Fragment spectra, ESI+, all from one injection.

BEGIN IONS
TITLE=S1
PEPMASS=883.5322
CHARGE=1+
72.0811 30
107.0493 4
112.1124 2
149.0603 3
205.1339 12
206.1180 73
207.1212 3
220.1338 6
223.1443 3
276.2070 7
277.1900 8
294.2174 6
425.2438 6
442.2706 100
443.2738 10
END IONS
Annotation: The ion is C50H71N6O8+. Confidence 0.91. Eluted at 2.7 min.
Peaks:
- 72.0811: C4H10N+
- 107.0493: C7H7O+
- 205.1339: C12H17N2O+
- 206.1180: C12H16NO2+
- 220.1338: C13H18NO2+
- 276.2070: C16H26N3O+
- 294.2174: C16H28N3O2+
- 442.2706: C25H36N3O4+

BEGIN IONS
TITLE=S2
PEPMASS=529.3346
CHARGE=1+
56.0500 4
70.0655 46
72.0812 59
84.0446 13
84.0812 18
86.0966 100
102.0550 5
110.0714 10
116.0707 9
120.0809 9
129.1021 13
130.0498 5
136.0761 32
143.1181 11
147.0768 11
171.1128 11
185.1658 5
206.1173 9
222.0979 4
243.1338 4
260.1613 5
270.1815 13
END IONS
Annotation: The ion is C24H45N6O7+. Class: Carboxylic acids and derivatives. Confidence 0.91. Eluted at 2.8 min.
Peaks:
- 56.0500: C3H6N+
- 70.0655: C4H8N+
- 72.0812: C4H10N+
- 84.0446: C4H6NO+
- 84.0812: C5H10N+
- 86.0966: C5H12N+
- 102.0550: C4H8NO2+
- 110.0714: C5H8N3+
- 116.0707: C5H10NO2+
- 120.0809: C8H10N+
- 129.1021: C6H13N2O+
- 130.0498: C5H8NO3+
- 136.0761: C8H10NO+
- 143.1181: C7H15N2O+
- 147.0768: C5H11N2O3+
- 171.1128: C8H15N2O2+
- 185.1658: C10H21N2O+
- 206.1173: C12H16NO2+
- 243.1338: C11H19N2O4+
- 260.1613: C11H22N3O4+
- 270.1815: C13H24N3O3+

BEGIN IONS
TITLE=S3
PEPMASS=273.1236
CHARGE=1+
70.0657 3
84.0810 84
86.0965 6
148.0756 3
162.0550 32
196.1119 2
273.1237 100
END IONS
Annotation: The ion is C15H17N2O3+. Confidence 0.97. Eluted at 3.1 min.
Peaks:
- 84.0810: C5H10N+
- 86.0965: C5H12N+
- 162.0550: C9H8NO2+
- 273.1237: C15H17N2O3+ (precursor)
Possible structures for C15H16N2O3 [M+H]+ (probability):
- N-(2-oxochromen-6-yl)piperidine-2-carboxamide, O=C(Nc1ccc2oc(=O)ccc2c1)C1CCCCN1: 10%
- other: 90%

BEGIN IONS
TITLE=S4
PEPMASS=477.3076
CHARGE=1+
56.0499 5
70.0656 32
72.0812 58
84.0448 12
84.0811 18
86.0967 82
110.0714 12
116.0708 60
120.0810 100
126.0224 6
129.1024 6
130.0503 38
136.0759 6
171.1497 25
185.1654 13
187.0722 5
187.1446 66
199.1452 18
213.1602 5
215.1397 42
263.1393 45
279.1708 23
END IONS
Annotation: Likely formula C25H40N4O5 ([M+H]+, ion C25H41N4O5+). Class: Polypeptides. Confidence 0.91. Eluted at 3.4 min.
Peaks:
- 56.0499: C3H6N+
- 70.0656: C4H8N+
- 72.0812: C4H10N+
- 84.0448: C4H6NO+
- 84.0811: C5H10N+
- 86.0967: C5H12N+
- 110.0714: C5H8N3+
- 116.0708: C5H10NO2+
- 120.0810: C8H10N+
- 129.1024: C6H13N2O+
- 130.0503: C5H8NO3+
- 136.0759: C8H10NO+
- 171.1497: C9H19N2O+
- 185.1654: C10H21N2O+
- 187.0722: C7H11N2O4+
- 187.1446: C9H19N2O2+
- 199.1452: C10H19N2O2+
- 213.1602: C11H21N2O2+
- 215.1397: C10H19N2O3+
- 263.1393: C14H19N2O3+
- 279.1708: C15H23N2O3+

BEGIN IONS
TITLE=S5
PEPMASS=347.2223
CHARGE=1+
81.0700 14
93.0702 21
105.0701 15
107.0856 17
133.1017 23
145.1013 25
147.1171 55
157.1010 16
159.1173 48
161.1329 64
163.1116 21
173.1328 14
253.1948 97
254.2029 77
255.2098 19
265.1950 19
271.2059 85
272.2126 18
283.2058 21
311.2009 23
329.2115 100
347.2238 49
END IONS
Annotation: The ion is C21H31O4+. Class: Steroids and steroid derivatives. Confidence 0.99. Eluted at 3.5 min.
Peaks:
- 81.0700: C6H9+
- 93.0702: C7H9+
- 105.0701: C8H9+
- 107.0856: C8H11+
- 133.1017: C10H13+
- 145.1013: C11H13+
- 147.1171: C11H15+
- 157.1010: C12H13+
- 159.1173: C12H15+
- 161.1329: C12H17+
- 163.1116: C11H15O+
- 173.1328: C13H17+
- 253.1948: C19H25+
- 254.2029: C19H26+•
- 265.1950: C20H25+
- 271.2059: C19H27O+
- 283.2058: C20H27O+
- 311.2009: C21H27O2+
- 329.2115: C21H29O3+
- 347.2238: C21H31O4+ (precursor)

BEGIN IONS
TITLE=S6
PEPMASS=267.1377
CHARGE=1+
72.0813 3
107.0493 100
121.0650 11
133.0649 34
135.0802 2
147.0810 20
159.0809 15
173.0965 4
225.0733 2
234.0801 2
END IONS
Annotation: The ion is C18H19O2+. Confidence 1.00. Eluted at 3.7 min.
Peaks:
- 107.0493: C7H7O+
- 121.0650: C8H9O+
- 133.0649: C9H9O+
- 147.0810: C10H11O+
- 159.0809: C11H11O+

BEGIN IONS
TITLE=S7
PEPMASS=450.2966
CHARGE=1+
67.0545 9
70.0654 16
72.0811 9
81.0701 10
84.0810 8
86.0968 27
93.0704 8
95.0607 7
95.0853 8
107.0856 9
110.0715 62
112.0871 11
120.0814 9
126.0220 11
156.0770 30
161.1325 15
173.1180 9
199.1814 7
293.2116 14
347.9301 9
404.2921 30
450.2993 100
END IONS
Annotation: Best ion formula, uncertain: C24H40N3O5+. Confidence 0.58. Eluted at 3.9 min.
Peaks:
- 67.0545: C5H7+
- 70.0654: C4H8N+
- 72.0811: C4H10N+
- 81.0701: C6H9+
- 84.0810: C5H10N+
- 86.0968: C5H12N+
- 93.0704: C7H9+
- 95.0607: C5H7N2+
- 95.0853: C7H11+
- 107.0856: C8H11+
- 110.0715: C5H8N3+
- 112.0871: C5H10N3+
- 120.0814: C8H10N+
- 156.0770: C6H10N3O2+
- 161.1325: C12H17+
- 173.1180: C9H17O3+
- 199.1814: C11H23N2O+
- 293.2116: C18H29O3+
- 404.2921: C23H38N3O3+
- 450.2993: C24H40N3O5+ (precursor)

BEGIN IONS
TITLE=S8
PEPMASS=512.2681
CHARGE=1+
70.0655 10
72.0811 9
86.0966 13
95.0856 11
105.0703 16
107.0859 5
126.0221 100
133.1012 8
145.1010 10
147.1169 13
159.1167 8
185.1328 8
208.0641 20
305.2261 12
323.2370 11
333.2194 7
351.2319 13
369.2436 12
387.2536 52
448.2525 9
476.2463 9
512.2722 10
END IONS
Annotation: Level 3: related to the [M+H-2H2O]+ ion of taurohyocholic acid, CC(CCC(=O)NCCS(=O)(=O)O)C1CCC2C3C(O)C(O)C4CC(O)CCC4(C)C3CCC12C, with +O2 (+31.9898 Da). (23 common, 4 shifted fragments) That gives C26H42NO7S+. The link is tentative. Eluted at 3.9 min.
Peaks:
- 95.0856: C7H11+
- 105.0703: C8H9+
- 107.0859: C8H11+
- 126.0221: C2H8NO3S+
- 133.1012: C10H13+
- 145.1010: C11H13+
- 147.1169: C11H15+
- 159.1167: C12H15+
- 185.1328: C14H17+
- 208.0641: C7H14NO4S+
- 351.2319: C24H31O2+
- 369.2436: C24H33O3+
- 387.2536: C24H35O4+
- 512.2722: C26H42NO7S+ (precursor)

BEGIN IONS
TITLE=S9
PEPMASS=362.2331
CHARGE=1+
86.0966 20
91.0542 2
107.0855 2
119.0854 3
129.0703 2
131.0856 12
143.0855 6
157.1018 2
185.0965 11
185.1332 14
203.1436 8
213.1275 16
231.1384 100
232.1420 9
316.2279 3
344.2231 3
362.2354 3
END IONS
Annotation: Likely formula C21H31NO4 ([M+H]+, ion C21H32NO4+). Confidence 0.78. Eluted at 4.0 min.
Peaks:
- 86.0966: C5H12N+
- 131.0856: C10H11+
- 143.0855: C11H11+
- 185.0965: C13H13O+
- 185.1332: C14H17+
- 203.1436: C14H19O+
- 213.1275: C15H17O+
- 231.1384: C15H19O2+
- 362.2354: C21H32NO4+ (precursor)

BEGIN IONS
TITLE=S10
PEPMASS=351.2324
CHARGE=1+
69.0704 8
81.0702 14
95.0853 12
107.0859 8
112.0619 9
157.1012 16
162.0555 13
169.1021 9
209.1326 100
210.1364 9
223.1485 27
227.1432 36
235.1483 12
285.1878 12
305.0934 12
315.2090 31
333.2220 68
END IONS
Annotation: The ion is C24H31O2+. Class: Steroids and steroid derivatives. Confidence 0.99. Eluted at 4.0 min.
Peaks:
- 69.0704: C5H9+
- 81.0702: C6H9+
- 95.0853: C7H11+
- 107.0859: C8H11+
- 157.1012: C12H13+
- 169.1021: C13H13+
- 209.1326: C16H17+
- 223.1485: C17H19+
- 227.1432: C16H19O+
- 235.1483: C18H19+
- 333.2220: C24H29O+

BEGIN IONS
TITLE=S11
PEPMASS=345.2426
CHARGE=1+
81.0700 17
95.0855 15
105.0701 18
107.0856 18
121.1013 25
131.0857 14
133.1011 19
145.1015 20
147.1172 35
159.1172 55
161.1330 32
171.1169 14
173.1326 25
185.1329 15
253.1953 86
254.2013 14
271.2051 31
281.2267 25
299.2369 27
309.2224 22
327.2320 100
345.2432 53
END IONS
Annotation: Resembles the [M+H-H2O]+ spectrum of a known compound (CC1(C(=O)O)CCCC2(C)C1CCC13CC(CCC21)C1(CO)OC31, m/z 317.2111); the precursor differs by +C2H4. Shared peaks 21, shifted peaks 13. That gives C22H33O3+. The link is tentative. Eluted at 4.0 min.
Peaks:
- 81.0700: C6H9+
- 95.0855: C7H11+
- 105.0701: C8H9+
- 107.0856: C8H11+
- 121.1013: C9H13+
- 131.0857: C10H11+
- 133.1011: C10H13+
- 145.1015: C11H13+
- 147.1172: C11H15+
- 159.1172: C12H15+
- 161.1330: C12H17+
- 171.1169: C13H15+
- 173.1326: C13H17+
- 185.1329: C14H17+
- 253.1953: C19H25+
- 271.2051: C19H27O+
- 281.2267: C21H29+
- 299.2369: C21H31O+
- 309.2224: C22H29O+
- 327.2320: C22H31O2+
- 345.2432: C22H33O3+ (precursor)

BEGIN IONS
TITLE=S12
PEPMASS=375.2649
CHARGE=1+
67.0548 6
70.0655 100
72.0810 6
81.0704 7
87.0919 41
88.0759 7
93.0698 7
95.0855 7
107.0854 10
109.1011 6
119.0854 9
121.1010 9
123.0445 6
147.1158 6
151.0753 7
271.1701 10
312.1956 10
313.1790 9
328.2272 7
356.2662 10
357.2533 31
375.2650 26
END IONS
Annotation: The ion is C22H35N2O3+. Confidence 0.99. Eluted at 4.1 min.
Peaks:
- 67.0548: C5H7+
- 70.0655: C4H8N+
- 72.0810: C4H10N+
- 81.0704: C6H9+
- 87.0919: C4H11N2+
- 88.0759: C4H10NO+
- 93.0698: C7H9+
- 95.0855: C7H11+
- 107.0854: C8H11+
- 109.1011: C8H13+
- 119.0854: C9H11+
- 121.1010: C9H13+
- 123.0445: C7H7O2+
- 151.0753: C9H11O2+
- 271.1701: C18H23O2+
- 312.1956: C20H26NO2+
- 328.2272: C21H30NO2+
- 357.2533: C22H33N2O2+
- 375.2650: C22H35N2O3+ (precursor)

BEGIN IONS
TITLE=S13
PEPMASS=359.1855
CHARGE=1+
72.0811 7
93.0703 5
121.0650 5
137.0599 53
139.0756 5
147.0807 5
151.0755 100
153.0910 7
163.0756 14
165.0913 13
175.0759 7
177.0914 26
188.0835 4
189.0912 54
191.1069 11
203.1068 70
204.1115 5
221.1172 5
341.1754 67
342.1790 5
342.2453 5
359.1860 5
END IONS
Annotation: The ion is C21H27O5+. Confidence 1.00. Eluted at 4.3 min.
Peaks:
- 93.0703: C7H9+
- 121.0650: C8H9O+
- 137.0599: C8H9O2+
- 139.0756: C8H11O2+
- 147.0807: C10H11O+
- 151.0755: C9H11O2+
- 153.0910: C9H13O2+
- 163.0756: C10H11O2+
- 165.0913: C10H13O2+
- 175.0759: C11H11O2+
- 177.0914: C11H13O2+
- 189.0912: C12H13O2+
- 191.1069: C12H15O2+
- 203.1068: C13H15O2+
- 221.1172: C13H17O3+
- 341.1754: C21H25O4+
- 359.1860: C21H27O5+ (precursor)

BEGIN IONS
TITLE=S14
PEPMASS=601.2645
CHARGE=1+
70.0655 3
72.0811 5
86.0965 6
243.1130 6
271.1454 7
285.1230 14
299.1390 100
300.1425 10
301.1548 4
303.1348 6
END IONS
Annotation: The ion is C33H37N4O7+. Confidence 0.95. Eluted at 4.3 min.
Peaks:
- 72.0811: C4H10N+
- 86.0965: C5H12N+
- 243.1130: C14H15N2O2+
- 271.1454: C16H19N2O2+
- 285.1230: C16H17N2O3+
- 299.1390: C17H19N2O3+
- 301.1548: C17H21N2O3+
- 303.1348: C16H19N2O4+

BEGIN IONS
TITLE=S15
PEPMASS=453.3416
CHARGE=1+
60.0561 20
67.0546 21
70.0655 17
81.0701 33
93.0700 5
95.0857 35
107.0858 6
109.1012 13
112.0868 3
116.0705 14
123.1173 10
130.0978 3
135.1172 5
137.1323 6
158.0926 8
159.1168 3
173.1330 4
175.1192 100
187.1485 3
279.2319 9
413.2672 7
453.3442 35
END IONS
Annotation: Best formula C24H44N4O4 as [M+H]+; not identified further. Eluted at 4.3 min.
Peaks:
- 67.0546: C5H7+
- 70.0655: C4H8N+
- 81.0701: C6H9+
- 93.0700: C7H9+
- 95.0857: C7H11+
- 107.0858: C8H11+
- 109.1012: C8H13+
- 116.0705: C5H10NO2+
- 123.1173: C9H15+
- 135.1172: C10H15+
- 137.1323: C10H17+
- 158.0926: C6H12N3O2+
- 175.1192: C6H15N4O2+
- 279.2319: C18H31O2+
- 453.3442: C24H45N4O4+ (precursor)

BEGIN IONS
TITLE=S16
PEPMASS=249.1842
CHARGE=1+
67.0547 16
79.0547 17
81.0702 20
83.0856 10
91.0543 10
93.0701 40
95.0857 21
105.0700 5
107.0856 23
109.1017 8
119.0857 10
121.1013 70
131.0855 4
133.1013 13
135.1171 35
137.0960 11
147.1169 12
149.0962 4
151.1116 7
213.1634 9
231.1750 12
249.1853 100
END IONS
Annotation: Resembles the [M+H-H2O]+ spectrum of FA 18:3;O (m/z 277.2162); the precursor differs by -C2H4. 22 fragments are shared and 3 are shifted. Ion formula C16H25O2+. The link is tentative. Eluted at 4.4 min.
Peaks:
- 67.0547: C5H7+
- 79.0547: C6H7+
- 81.0702: C6H9+
- 83.0856: C6H11+
- 91.0543: C7H7+
- 93.0701: C7H9+
- 95.0857: C7H11+
- 105.0700: C8H9+
- 107.0856: C8H11+
- 109.1017: C8H13+
- 119.0857: C9H11+
- 121.1013: C9H13+
- 131.0855: C10H11+
- 133.1013: C10H13+
- 135.1171: C10H15+
- 137.0960: C9H13O+
- 147.1169: C11H15+
- 149.0962: C10H13O+
- 213.1634: C16H21+
- 231.1750: C16H23O+
- 249.1853: C16H25O2+ (precursor)

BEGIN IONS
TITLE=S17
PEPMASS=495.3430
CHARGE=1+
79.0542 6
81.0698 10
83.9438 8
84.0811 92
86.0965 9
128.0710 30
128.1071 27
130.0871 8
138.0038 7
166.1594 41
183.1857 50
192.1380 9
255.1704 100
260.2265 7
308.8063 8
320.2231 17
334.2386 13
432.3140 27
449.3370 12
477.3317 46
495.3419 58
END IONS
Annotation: The ion is C27H47N2O6+. Class: Carboxylic acids and derivatives. Confidence 0.93. Eluted at 5.0 min.
Peaks:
- 79.0542: C6H7+
- 81.0698: C6H9+
- 84.0811: C5H10N+
- 86.0965: C5H12N+
- 128.0710: C6H10NO2+
- 128.1071: C7H14NO+
- 130.0871: C6H12NO2+
- 138.0038: C2H4NO6+
- 166.1594: C11H20N+
- 183.1857: C11H23N2+
- 192.1380: C12H18NO+
- 255.1704: C13H23N2O3+
- 320.2231: C19H30NO3+
- 334.2386: C20H32NO3+
- 449.3370: C26H45N2O4+
- 477.3317: C27H45N2O5+
- 495.3419: C27H47N2O6+ (precursor)

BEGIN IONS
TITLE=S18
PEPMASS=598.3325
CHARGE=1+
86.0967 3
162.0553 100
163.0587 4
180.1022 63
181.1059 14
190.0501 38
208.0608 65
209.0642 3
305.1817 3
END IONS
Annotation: No annotation. Eluted at 5.2 min.

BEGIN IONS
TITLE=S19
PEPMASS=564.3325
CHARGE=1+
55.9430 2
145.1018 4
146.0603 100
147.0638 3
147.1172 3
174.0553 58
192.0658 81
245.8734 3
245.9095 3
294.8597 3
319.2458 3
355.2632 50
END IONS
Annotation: Likely formula C34H45NO6 ([M+H]+, ion C34H46NO6+). Class: Steroids and steroid derivatives. Confidence 0.93. Eluted at 5.9 min.
Peaks:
- 146.0603: C9H8NO+
- 174.0553: C10H8NO2+
- 192.0658: C10H10NO3+
- 355.2632: C24H35O2+
Possible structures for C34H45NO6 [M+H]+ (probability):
- CC(CCC(=O)O)C1CCC2C3C(=O)CC4CC(OC(=O)CC5C(=O)Nc6ccccc65)CCC4(C)C3CCC12C (in silico): 14%
- CC(CCC(=O)O)C1CCC2C3CCC4CC(OC(=O)CC5C(=O)Nc6ccccc65)CCC4(C)C3CC(=O)C12C (in silico): 5%
- other: 81%

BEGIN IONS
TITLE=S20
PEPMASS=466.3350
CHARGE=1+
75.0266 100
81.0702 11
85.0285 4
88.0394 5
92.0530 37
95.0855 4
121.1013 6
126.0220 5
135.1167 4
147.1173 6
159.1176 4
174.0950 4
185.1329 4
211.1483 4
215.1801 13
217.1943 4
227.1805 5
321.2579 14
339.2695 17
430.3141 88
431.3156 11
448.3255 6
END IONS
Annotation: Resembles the [M+H]+ spectrum of Met-CDCA (CSCCC(NC(=O)CCC(C)C1CCC2C3C(O)CC4CC(O)CCC4(C)C3CCC12C)C(=O)O, m/z 524.3404); the precursor differs by -C2H2O2. (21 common, 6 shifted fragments) Ion C27H48NO3S+, neutral C27H47NO3S. The link is tentative. Eluted at 5.9 min.
Peaks:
- 75.0266: C3H7S+
- 81.0702: C6H9+
- 92.0530: C3H10NS+
- 95.0855: C7H11+
- 121.1013: C9H13+
- 135.1167: C10H15+
- 147.1173: C11H15+
- 159.1176: C12H15+
- 174.0950: C8H16NOS+
- 185.1329: C14H17+
- 211.1483: C16H19+
- 215.1801: C16H23+
- 227.1805: C17H23+
- 321.2579: C24H33+
- 339.2695: C24H35O+
- 430.3141: C27H44NOS+
- 448.3255: C27H46NO2S+

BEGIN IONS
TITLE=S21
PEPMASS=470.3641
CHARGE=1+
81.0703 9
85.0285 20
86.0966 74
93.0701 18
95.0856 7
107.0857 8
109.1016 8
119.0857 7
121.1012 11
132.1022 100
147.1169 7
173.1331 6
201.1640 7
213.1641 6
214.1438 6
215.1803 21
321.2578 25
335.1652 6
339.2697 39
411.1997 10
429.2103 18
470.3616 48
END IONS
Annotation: The ion is C30H48NO3+. Class: Steroids and steroid derivatives. Confidence 1.00. Eluted at 6.0 min.
Peaks:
- 81.0703: C6H9+
- 85.0285: C4H5O2+
- 86.0966: C5H12N+
- 93.0701: C7H9+
- 95.0856: C7H11+
- 107.0857: C8H11+
- 109.1016: C8H13+
- 119.0857: C9H11+
- 121.1012: C9H13+
- 132.1022: C6H14NO2+
- 147.1169: C11H15+
- 173.1331: C13H17+
- 201.1640: C15H21+
- 213.1641: C16H21+
- 214.1438: C11H20NO3+
- 215.1803: C16H23+
- 321.2578: C24H33+
- 339.2697: C24H35O+
- 470.3616: C30H48NO3+ (precursor)

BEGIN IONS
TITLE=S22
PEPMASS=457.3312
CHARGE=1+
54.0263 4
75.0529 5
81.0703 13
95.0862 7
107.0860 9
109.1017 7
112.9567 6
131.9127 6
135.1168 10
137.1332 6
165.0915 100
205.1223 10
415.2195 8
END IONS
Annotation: Best ion formula, uncertain: C29H45O4+. Confidence 0.82. Eluted at 6.5 min.
Peaks:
- 81.0703: C6H9+
- 95.0862: C7H11+
- 107.0860: C8H11+
- 109.1017: C8H13+
- 135.1168: C10H15+
- 137.1332: C10H17+
- 165.0915: C10H13O2+
- 205.1223: C13H17O2+

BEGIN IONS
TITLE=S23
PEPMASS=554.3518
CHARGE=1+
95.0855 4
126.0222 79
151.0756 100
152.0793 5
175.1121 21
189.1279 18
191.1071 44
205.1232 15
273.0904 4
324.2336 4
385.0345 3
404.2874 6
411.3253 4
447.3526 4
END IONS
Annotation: Likely formula C30H51NO6S ([M+H]+, ion C30H52NO6S+). Confidence 0.98. Eluted at 7.0 min.
Peaks:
- 126.0222: C2H8NO3S+
- 151.0756: C9H11O2+
- 175.1121: C12H15O+
- 189.1279: C13H17O+
- 191.1071: C12H15O2+
- 205.1232: C13H17O2+
- 411.3253: C28H43O2+
Possible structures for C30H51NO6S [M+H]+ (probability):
- Cc1c(O)cc2c(c1C)OC(C)(CCCC(C)CCCC(C)CCCC(C)C(=O)NCCS(=O)(=O)O)CC2 (in silico): 21%
- other: 79%

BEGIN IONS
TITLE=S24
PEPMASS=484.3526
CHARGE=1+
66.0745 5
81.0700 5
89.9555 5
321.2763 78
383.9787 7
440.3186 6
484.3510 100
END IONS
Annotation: Not annotated. Eluted at 7.0 min.

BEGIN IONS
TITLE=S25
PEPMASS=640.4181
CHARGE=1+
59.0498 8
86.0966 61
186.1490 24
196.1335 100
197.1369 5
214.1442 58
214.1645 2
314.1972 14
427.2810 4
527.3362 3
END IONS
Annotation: Level 2: Enniatin B | C33H57N3O9 | [M+H]+ | CC(C)C1OC(=O)C(C(C)C)N(C)C(=O)C(C(C)C)OC(=O)C(C(C)C)N(C)C(=O)C(C(C)C)OC(=O)C(C(C)C)N(C)C1=O. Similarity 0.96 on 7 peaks. Eluted at 7.1 min.
Peaks:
- 86.0966: C5H12N+
- 186.1490: C10H20NO2+
- 196.1335: C11H18NO2+
- 214.1442: C11H20NO3+
- 314.1972: C16H28NO5+
- 427.2810: C22H39N2O6+

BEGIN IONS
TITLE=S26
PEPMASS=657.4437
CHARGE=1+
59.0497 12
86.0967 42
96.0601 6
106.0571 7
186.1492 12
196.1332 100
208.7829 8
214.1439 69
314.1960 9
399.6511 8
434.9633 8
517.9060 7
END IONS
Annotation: C33H57N3O9, seen as [M+NH4]+. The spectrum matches Enniatin B, CC(C)C1OC(=O)C(C(C)C)N(C)C(=O)C(C(C)C)OC(=O)C(C(C)C)N(C)C(=O)C(C(C)C)OC(=O)C(C(C)C)N(C)C1=O (MSI level 2). Class: Peptidomimetics. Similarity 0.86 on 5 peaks. Eluted at 7.1 min.
Peaks:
- 86.0967: C5H12N+
- 186.1492: C10H20NO2+
- 196.1332: C11H18NO2+
- 214.1439: C11H20NO3+
- 314.1960: C16H28NO5+

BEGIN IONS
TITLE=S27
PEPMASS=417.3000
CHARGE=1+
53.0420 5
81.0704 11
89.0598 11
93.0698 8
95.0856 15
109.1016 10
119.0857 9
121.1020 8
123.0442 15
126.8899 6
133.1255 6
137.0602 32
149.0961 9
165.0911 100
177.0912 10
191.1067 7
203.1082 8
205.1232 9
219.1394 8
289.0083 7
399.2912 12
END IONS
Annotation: The ion is C26H41O4+. Confidence 1.00. Eluted at 7.6 min.
Peaks:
- 81.0704: C6H9+
- 93.0698: C7H9+
- 95.0856: C7H11+
- 109.1016: C8H13+
- 119.0857: C9H11+
- 121.1020: C9H13+
- 123.0442: C7H7O2+
- 137.0602: C8H9O2+
- 149.0961: C10H13O+
- 165.0911: C10H13O2+
- 177.0912: C11H13O2+
- 191.1067: C12H15O2+
- 205.1232: C13H17O2+
- 399.2912: C26H39O3+

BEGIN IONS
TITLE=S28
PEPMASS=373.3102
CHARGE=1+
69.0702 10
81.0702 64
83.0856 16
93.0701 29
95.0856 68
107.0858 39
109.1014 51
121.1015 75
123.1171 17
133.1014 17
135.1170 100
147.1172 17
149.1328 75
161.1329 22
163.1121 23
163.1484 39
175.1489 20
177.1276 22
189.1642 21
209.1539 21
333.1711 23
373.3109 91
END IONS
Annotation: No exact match. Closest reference: Lithocholic acid, CC(CCC(=O)O)C1CCC2C3CCC4CC(O)CCC4(C)C3CCC12C ([M+H-H2O]+ 359.2945), shifted by +14.0157 (+CH2). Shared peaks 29, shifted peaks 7. Ion formula C25H41O2+. Suggests one more CH2 (methylated form or homolog). The link is tentative. Eluted at 7.9 min.
Peaks:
- 69.0702: C5H9+
- 81.0702: C6H9+
- 83.0856: C6H11+
- 93.0701: C7H9+
- 95.0856: C7H11+
- 107.0858: C8H11+
- 109.1014: C8H13+
- 121.1015: C9H13+
- 123.1171: C9H15+
- 133.1014: C10H13+
- 135.1170: C10H15+
- 147.1172: C11H15+
- 149.1328: C11H17+
- 161.1329: C12H17+
- 163.1121: C11H15O+
- 163.1484: C12H19+
- 175.1489: C13H19+
- 177.1276: C12H17O+
- 189.1642: C14H21+
- 209.1539: C13H21O2+
- 373.3109: C25H41O2+ (precursor)

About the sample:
Source: Mus musculus
Mass spectrometer: Q Exactive
Study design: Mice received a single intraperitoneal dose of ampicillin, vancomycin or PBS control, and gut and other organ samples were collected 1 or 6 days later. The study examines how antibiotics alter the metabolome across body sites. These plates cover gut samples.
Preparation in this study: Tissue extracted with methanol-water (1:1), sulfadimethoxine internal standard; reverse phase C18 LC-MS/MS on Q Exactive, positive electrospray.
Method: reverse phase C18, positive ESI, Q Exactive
Extract: methanol-water (1:1)
Project: ABX 3D Mouse Plates 1-16
